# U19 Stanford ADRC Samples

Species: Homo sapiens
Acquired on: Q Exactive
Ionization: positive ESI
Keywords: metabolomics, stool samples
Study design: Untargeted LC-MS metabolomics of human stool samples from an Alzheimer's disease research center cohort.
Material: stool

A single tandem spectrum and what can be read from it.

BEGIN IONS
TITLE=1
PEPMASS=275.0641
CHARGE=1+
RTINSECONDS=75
275.064 999 precursor
257.054 242 C11H10N2NaO4+ loss of H2O
241.107 165
231.113 189
230.117 117
166.086 259 C9H12NO2+
120.081 285 C8H10N+
99.044 115 C5H7O2+
87.044 123 C4H7O2+
86.097 143
84.045 230 C4H6NO+
81.034 345 C5H5O+
72.081 163
70.066 122 C4H8N+
END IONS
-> Ion C11H12N2NaO5+, likely [M+Na]+ of C11H12N2O5; structure open. Another ion of the same compound would help confirm this. Confidence 0.93.
